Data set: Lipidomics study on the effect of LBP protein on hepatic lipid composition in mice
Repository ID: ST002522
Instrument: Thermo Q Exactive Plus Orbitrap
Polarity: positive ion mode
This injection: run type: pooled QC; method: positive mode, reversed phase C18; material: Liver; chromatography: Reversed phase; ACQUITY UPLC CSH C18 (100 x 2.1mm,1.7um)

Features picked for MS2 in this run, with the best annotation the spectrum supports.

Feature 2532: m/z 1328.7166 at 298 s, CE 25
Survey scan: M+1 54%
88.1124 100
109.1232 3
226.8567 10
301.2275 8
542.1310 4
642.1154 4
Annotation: Unassigned.

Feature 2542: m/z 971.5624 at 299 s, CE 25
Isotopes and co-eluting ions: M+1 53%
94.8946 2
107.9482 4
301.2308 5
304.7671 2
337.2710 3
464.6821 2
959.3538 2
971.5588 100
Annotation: Not annotated.

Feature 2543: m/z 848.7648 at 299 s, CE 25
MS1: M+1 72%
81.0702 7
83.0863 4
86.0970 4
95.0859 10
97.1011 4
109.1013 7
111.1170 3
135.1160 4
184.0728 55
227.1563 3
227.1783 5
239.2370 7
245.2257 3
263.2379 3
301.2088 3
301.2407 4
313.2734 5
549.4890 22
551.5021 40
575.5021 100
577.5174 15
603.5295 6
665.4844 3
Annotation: Level 3: TG 50:2 | C53H98O6 | [M+NH4]+. Only the total of carbons and double bonds is known.
Fragment ions: 575.5021 C37H67O4+; 549.4890 C35H65O4+; 313.2734 C19H37O3+; 239.2370 C16H31O+; 109.1013 C8H13+; 97.1011 C7H13+; 95.0859 C7H11+; 83.0863 C6H11+; 81.0702 C6H9+

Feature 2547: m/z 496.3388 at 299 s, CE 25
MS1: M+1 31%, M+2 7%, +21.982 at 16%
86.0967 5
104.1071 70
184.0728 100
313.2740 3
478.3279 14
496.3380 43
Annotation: LPC 16:0, C24H50NO7P, [M+H]+; lysophosphatidylcholine by its class-specific fragments.
Fragment ions: 496.3380 precursor; 184.0728 C5H15NO4P+; 104.1071 C5H14NO+; 86.0967 C5H12N+

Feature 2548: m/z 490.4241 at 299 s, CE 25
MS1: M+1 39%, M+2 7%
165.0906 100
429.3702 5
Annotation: Composition C31H56NO3+; not identified further. Likely class: Prenol lipids.
Fragment ions: 165.0906 C10H13O2+

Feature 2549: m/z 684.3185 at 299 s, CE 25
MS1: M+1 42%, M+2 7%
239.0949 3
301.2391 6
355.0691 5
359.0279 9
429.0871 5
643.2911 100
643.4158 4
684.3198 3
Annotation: Unknown.

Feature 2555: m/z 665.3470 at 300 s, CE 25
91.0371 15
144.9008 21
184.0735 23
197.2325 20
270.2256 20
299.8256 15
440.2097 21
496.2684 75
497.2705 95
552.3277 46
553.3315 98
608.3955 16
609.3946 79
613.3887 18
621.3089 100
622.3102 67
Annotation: No confident match or formula.

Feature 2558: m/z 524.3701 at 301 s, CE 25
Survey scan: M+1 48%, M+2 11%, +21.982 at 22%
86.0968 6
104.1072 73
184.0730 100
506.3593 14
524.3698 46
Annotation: Fragments are those of a lysophosphatidylcholine. Mass fits LPC 18:0, C26H54NO7P, as [M+H]+. The spectrum gives chain length, not branching or attachment site.
Fragment ions: 524.3698 precursor; 506.3593 C26H53NO6P+; 184.0730 C5H15NO4P+; 104.1072 C5H14NO+; 86.0968 C5H12N+

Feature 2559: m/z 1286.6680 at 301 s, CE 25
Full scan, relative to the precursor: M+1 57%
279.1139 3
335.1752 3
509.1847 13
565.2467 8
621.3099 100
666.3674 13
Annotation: Unknown.

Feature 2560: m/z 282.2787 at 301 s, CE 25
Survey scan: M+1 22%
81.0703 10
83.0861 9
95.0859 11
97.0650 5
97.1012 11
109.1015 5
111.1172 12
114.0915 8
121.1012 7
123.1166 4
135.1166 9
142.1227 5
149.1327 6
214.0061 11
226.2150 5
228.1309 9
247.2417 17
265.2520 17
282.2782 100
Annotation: Tentative: FA 18:1 amide (C18H35NO, [M+H]+). (fatty acid amide).
Fragment ions: 282.2782 precursor; 265.2520 C18H33O+; 247.2417 C18H31+; 149.1327 C11H17+; 135.1166 C10H15+; 114.0915 C6H12NO+; 111.1172 C8H15+; 97.1012 C7H13+; 95.0859 C7H11+; 83.0861 C6H11+

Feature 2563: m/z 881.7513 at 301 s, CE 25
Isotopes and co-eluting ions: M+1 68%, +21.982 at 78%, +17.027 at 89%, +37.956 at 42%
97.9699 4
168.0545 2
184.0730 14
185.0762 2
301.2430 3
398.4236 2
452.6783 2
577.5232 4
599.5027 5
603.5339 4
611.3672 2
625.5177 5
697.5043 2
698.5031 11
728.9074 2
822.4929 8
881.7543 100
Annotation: No annotation.

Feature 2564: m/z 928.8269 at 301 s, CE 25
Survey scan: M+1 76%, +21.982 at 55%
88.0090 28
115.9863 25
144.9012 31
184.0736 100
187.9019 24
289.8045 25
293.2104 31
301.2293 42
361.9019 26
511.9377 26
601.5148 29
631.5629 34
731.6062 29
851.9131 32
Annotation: No confident match or formula.

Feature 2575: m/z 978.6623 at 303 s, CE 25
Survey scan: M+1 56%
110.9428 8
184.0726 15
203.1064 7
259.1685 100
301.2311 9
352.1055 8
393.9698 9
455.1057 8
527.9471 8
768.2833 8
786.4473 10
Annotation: Not annotated.

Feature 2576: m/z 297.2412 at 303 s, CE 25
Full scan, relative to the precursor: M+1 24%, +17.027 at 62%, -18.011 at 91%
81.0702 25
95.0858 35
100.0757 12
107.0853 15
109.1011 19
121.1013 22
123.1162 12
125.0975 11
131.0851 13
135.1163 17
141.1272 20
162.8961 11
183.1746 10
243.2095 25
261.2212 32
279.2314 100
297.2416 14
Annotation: Composition C18H33O3+; not identified further.
Fragment ions: 297.2416 precursor; 279.2314 C18H31O2+; 261.2212 C18H29O+; 183.1746 C12H23O+; 141.1272 C9H17O+; 135.1163 C10H15+; 131.0851 C10H11+; 123.1162 C9H15+; 121.1013 C9H13+; 109.1011 C8H13+; 107.0853 C8H11+; 95.0858 C7H11+; 81.0702 C6H9+

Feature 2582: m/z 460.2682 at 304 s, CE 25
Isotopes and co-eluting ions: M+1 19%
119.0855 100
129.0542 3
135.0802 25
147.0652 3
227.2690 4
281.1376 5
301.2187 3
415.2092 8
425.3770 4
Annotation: Unassigned.

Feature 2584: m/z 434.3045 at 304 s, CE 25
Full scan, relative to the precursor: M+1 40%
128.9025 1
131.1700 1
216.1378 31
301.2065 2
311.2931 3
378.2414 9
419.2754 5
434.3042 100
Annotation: Not annotated.

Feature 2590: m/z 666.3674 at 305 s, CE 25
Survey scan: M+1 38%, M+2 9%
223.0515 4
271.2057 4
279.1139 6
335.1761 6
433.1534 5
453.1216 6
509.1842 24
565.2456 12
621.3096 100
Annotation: Unknown.

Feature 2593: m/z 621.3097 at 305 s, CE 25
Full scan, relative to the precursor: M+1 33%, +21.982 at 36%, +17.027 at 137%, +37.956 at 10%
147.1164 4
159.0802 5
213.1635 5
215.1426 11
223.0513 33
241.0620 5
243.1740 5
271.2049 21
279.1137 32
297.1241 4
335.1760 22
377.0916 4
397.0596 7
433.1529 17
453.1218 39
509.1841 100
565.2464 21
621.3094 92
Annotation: C33H51O7P2+; most likely C33H50O7P2 as [M+H]+. No structure assigned. Likely class: Benzene and substituted derivatives.
Fragment ions: 621.3094 precursor; 509.1841 C25H35O7P2+; 453.1218 C21H27O7P2+; 397.0596 C17H19O7P2+; 335.1760 C12H33O6P2+; 279.1137 C8H25O6P2+; 243.1740 C17H23O+; 241.0620 C11H14O4P+; 215.1426 C15H19O+; 213.1635 C16H21+; 159.0802 C11H11O+
Candidates for C33H50O7P2 [M+H]+, with the chance of each: 30% CC(C)(C)c1ccc(OP2OCC3(CO2)COP(=O)(Oc2ccc(C(C)(C)C)cc2C(C)(C)C)OC3)c(C(C)(C)C)c1; 4% CC(C)(C)c1ccc(OP2(=O)OCC3(CO2)COP(=O)(c2ccc(C(C)(C)C)cc2C(C)(C)C)OC3)c(C(C)(C)C)c1 (in silico); 66% something else

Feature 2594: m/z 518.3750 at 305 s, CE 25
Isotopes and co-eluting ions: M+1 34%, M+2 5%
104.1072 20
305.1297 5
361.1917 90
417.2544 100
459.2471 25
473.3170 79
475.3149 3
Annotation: Unknown.

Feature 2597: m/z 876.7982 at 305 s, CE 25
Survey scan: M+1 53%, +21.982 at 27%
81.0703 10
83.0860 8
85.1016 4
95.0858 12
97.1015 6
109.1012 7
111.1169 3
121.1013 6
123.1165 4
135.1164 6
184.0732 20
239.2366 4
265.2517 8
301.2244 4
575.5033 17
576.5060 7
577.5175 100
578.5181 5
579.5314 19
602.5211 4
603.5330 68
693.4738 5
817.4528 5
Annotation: [M+NH4]+ of TG 52:2, C55H102O6 (rule-based lipid annotation).
Fragment ions: 575.5033 C37H67O4+; 135.1164 C10H15+; 123.1165 C9H15+; 121.1013 C9H13+; 109.1012 C8H13+; 97.1015 C7H13+; 95.0858 C7H11+; 83.0860 C6H11+; 81.0703 C6H9+
